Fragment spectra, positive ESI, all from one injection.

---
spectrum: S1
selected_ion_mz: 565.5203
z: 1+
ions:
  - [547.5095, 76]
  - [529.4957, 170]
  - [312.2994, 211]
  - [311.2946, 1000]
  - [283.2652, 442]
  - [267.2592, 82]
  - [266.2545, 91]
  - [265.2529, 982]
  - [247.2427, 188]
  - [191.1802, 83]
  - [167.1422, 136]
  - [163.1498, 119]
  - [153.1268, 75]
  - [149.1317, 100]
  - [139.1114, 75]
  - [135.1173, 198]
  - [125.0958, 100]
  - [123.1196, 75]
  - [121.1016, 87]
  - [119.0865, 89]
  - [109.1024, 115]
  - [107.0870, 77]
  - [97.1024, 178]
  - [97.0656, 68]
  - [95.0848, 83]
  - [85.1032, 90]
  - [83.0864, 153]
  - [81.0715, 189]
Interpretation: The ion is C36H69O4+. Estimated probability 1.00. RT 6.9 min.
Fragment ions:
- 83.0864 C6H11+
- 95.0848 C7H11+
- 97.0656 C6H9O+
- 119.0865 C9H11+
- 121.1016 C9H13+
- 125.0958 C8H13O+
- 135.1173 C10H15+
- 139.1114 C9H15O+
- 153.1268 C10H17O+
- 191.1802 C14H23+
- 247.2427 C18H31+
- 265.2529 C18H33O+
- 311.2946 C20H39O2+
- 547.5095 C36H67O3+ loss of H2O

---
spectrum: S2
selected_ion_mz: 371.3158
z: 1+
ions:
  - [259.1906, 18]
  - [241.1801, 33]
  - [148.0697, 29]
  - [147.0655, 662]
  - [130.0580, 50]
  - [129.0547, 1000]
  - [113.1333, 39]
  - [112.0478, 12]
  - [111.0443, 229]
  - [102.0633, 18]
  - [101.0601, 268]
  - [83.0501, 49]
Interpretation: Di(2-ethylhexyl) adipate, C22H42O4, [M+H]+, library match (level 2). SMILES CCCCC(CC)COC(=O)CCCCC(=O)OCC(CC)CCCC. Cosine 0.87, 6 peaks. RT 7.5 min.
Fragment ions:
- 101.0601 C5H9O2+
- 111.0443 C6H7O2+
- 129.0547 C6H9O3+
- 147.0655 C6H11O4+
- 241.1801 C14H25O3+ loss of C8H18O
- 259.1906 C14H27O4+ loss of C8H16

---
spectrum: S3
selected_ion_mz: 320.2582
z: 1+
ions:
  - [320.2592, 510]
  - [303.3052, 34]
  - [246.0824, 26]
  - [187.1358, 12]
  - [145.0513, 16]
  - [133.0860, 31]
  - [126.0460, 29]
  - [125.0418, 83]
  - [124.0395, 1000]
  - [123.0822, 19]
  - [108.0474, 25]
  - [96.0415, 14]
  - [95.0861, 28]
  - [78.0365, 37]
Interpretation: The ion is C20H34NO2+. Class: Pyridines and derivatives. Estimated probability 0.97. RT 7.6 min.
Fragment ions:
- 124.0395 C6H6NO2+ loss of C14H28
- 320.2592 precursor

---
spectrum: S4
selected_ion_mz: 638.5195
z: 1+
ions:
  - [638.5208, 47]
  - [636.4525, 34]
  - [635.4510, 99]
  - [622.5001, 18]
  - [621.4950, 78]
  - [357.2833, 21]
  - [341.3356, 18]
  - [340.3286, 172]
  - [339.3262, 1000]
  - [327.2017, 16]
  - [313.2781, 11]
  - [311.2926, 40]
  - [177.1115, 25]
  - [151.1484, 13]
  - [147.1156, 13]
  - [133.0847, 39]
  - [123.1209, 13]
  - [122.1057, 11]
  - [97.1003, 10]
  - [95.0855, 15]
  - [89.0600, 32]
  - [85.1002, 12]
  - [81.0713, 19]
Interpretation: Likely formula C34H68O9 ([M+NH4]+, ion C34H72NO9+). Estimated probability 0.94. RT 7.6 min.
Fragment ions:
- 339.3262 C22H43O2+
- 621.4950 C34H69O9+ loss of NH3
- 638.5208 precursor
Possible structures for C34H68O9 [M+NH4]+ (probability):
- CCCCCCCCCCCCCCCCCCCC(=O)OCCOCCOCCOCCOCCOCCOCCO (in silico): 0.18
- CCCCCCCCC=CCCCCCCCCOCCOCCOCCOCCOCCOCCOCCOCCO: 0.07
- not listed: 0.75

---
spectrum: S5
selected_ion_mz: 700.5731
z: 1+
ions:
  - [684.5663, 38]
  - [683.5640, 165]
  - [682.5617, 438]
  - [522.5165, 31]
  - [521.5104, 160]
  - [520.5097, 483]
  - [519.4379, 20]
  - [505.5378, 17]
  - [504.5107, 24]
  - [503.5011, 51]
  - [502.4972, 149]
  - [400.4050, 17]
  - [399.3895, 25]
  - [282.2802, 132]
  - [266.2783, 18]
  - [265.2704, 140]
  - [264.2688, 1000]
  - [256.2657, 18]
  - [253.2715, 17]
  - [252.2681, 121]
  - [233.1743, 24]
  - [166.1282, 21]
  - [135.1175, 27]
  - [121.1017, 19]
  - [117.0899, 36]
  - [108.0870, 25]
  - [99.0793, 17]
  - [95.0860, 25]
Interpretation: Level 3: HexCer 18:1;O2/16:0 | C40H77NO8 | [M+H]+. RT 8.0 min.
Fragment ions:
- 252.2681 C17H34N+
- 264.2688 C18H34N+
- 282.2802 C18H36NO+
- 520.5097 C34H66NO2+ loss of C6H12O6
- 682.5617 C40H76NO7+ loss of H2O

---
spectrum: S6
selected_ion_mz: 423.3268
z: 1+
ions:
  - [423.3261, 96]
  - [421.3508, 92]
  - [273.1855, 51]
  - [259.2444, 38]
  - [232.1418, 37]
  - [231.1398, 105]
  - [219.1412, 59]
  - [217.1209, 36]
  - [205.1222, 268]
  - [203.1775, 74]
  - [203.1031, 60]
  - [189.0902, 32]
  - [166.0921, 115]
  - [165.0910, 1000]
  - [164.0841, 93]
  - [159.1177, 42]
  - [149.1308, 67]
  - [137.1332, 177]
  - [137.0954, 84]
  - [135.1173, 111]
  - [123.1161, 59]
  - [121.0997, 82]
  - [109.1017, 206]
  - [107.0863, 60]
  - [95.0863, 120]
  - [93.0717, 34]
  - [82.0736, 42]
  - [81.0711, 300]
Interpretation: The ion is C29H43O2+. Class: Prenol lipids. Estimated probability 1.00. RT 8.1 min.
Fragment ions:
- 95.0863 C7H11+
- 107.0863 C8H11+
- 109.1017 C8H13+
- 123.1161 C9H15+
- 135.1173 C10H15+
- 137.0954 C9H13O+
- 137.1332 C10H17+
- 159.1177 C12H15+
- 165.0910 C10H13O2+
- 205.1222 C13H17O2+
- 273.1855 C18H25O2+ loss of C11H18
- 423.3261 precursor
Possible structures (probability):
- Vatiquinone, CC(C)=CCCC(C)=CCCC(C)=CCCC(C)(O)CCC1=C(C)C(=O)C(C)=C(C)C1=O as [M+H-H2O]+: 0.30
- CC(C)=CCCC(C)=CC=CC(C)=CCCC1(C)CCc2c(C)c(O)c(C)c(C)c2O1 as [M+H]+: 0.10
- not listed: 0.60

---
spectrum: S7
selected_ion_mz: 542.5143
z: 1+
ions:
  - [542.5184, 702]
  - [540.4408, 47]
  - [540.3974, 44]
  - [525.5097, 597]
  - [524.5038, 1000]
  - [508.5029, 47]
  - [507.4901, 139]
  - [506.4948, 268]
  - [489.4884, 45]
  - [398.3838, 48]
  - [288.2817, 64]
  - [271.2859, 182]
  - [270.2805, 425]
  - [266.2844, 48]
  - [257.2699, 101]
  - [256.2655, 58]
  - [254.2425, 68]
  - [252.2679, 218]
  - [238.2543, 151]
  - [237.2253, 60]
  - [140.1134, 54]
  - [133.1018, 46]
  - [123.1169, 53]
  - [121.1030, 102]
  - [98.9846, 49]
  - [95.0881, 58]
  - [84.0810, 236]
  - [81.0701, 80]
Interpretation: Likely formula C33H67NO4 ([M+H]+, ion C33H68NO4+). Estimated probability 0.92. RT 8.2 min.
Fragment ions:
- 81.0701 C6H9+
- 84.0810 C5H10N+
- 123.1169 C9H15+
- 133.1018 C10H13+
- 238.2543 C16H32N+
- 266.2844 C18H36N+
- 270.2805 C17H36NO+
- 506.4948 C33H64NO2+ loss of 2 H2O
- 524.5038 C33H66NO3+ loss of H2O
- 542.5184 precursor

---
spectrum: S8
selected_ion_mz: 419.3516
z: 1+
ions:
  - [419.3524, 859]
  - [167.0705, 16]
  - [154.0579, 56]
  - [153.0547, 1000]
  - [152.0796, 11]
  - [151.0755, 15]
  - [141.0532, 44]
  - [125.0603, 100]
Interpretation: Likely formula C27H46O3 ([M+H]+, ion C27H47O3+). Estimated probability 0.91. RT 8.3 min.
Fragment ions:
- 125.0603 C7H9O2+
- 153.0547 C8H9O3+
- 419.3524 precursor
Possible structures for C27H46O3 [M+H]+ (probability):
- CCCCCCCCCCCCCCCCCCCCC1=CC(=O)C=C(OC)C1=O (in silico): 0.08
- COc1c(O)cc(O)cc1CCC(C)CCCC(C)CCCC(C)CCC=C(C)C: 0.04
- not listed: 0.88

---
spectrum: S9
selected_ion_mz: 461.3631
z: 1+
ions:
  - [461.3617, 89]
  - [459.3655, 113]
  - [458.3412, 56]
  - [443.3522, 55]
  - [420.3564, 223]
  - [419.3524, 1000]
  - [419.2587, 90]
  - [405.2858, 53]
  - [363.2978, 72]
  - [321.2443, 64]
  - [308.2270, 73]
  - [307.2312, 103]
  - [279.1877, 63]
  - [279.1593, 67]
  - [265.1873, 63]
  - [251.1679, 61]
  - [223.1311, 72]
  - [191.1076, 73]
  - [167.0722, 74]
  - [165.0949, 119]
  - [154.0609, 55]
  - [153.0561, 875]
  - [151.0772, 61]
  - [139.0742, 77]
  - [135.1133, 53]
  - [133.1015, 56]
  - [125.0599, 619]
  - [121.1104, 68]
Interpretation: The ion is C29H49O4+. Estimated probability 0.96. RT 8.3 min.
Fragment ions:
- 125.0599 C7H9O2+
- 133.1015 C10H13+
- 191.1076 C12H15O2+
- 279.1593 C16H23O4+ loss of C13H26
- 419.3524 C27H47O3+ loss of C2H2O
- 443.3522 C29H47O3+ loss of H2O
- 461.3617 precursor

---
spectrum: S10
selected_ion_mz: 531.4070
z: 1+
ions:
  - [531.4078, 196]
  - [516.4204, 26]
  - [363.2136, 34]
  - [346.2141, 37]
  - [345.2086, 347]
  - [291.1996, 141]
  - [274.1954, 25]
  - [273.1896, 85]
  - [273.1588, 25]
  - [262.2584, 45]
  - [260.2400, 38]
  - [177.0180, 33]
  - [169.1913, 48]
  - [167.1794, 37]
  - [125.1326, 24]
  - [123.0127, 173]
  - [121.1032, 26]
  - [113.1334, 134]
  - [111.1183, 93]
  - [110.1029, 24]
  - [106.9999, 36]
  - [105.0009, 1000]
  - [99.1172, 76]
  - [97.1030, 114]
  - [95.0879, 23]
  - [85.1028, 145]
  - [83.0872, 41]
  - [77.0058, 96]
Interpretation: [M+H]+ of C30H58O5S: CCCCCCCCCCCCOC(=O)CCSCCC(=O)OCCCCCCC(O)CCCCC, or an isomer much like it. Class: Carboxylic acids and derivatives. Estimated probability 0.94. RT 8.3 min.
Fragment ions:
- 77.0058 C2H5OS+
- 99.1172 C7H15+
- 105.0009 C3H5O2S+
- 113.1334 C8H17+
- 273.1896 C15H29O2S+
- 291.1996 C15H31O3S+
- 531.4078 precursor
Possible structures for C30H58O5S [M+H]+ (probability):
- Didodecyl 3,3'-sulphinylbispropionate, CCCCCCCCCCCCOC(=O)CC[S+]([O-])CCC(=O)OCCCCCCCCCCCC: 0.21
- CCCCCCCCCCCCOC(=O)CCSCCC(=O)OCCCCCCC(O)CCCCC: 0.12
- not listed: 0.67

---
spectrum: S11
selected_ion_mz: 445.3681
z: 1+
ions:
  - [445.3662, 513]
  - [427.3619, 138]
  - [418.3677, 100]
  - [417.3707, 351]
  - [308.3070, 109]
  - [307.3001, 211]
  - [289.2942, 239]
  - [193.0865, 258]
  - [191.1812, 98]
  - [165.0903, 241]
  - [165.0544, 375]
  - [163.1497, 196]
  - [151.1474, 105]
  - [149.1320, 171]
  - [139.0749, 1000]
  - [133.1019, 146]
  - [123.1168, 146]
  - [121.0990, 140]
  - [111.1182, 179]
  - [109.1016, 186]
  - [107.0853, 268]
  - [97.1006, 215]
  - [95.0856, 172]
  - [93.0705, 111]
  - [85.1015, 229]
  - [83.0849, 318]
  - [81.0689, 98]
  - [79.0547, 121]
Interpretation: The ion is C29H49O3+. Estimated probability 0.99. RT 8.4 min.
Fragment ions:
- 79.0547 C6H7+
- 83.0849 C6H11+
- 85.1015 C6H13+
- 93.0705 C7H9+
- 95.0856 C7H11+
- 97.1006 C7H13+
- 107.0853 C8H11+
- 109.1016 C8H13+
- 123.1168 C9H15+
- 133.1019 C10H13+
- 139.0749 C8H11O2+
- 149.1320 C11H17+
- 165.0544 C9H9O3+
- 165.0903 C10H13O2+
- 193.0865 C11H13O3+
- 307.3001 C21H39O+ loss of C8H10O2
- 445.3662 precursor

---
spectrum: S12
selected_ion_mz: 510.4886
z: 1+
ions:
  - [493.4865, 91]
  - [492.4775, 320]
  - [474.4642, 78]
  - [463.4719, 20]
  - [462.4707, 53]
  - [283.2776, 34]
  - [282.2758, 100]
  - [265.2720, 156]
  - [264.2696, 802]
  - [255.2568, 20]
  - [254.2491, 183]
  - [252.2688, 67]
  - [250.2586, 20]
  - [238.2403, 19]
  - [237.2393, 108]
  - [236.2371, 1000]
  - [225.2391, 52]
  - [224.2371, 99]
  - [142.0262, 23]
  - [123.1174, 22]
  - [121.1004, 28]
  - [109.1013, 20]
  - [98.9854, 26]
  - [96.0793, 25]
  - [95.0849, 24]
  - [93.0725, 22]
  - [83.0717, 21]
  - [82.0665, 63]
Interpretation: Lipid Cer 32:1;O2 (C32H63NO3, [M+H]+); chains and positions are not fixed. Estimated probability 0.96. RT 8.5 min.
Fragment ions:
- 224.2371 C15H30N+
- 236.2371 C16H30N+
- 252.2688 C17H34N+
- 254.2491 C16H32NO+
- 264.2696 C18H34N+
- 492.4775 C32H62NO2+ loss of H2O

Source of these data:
Source: Homo sapiens
Acquired on: maXis
Sample: material: feces (swab extract); extract: 90% ethanol; method: RP C18 LC-MS/MS positive, maXis qTOF
Study: AMG 500 antibiotics 09222016
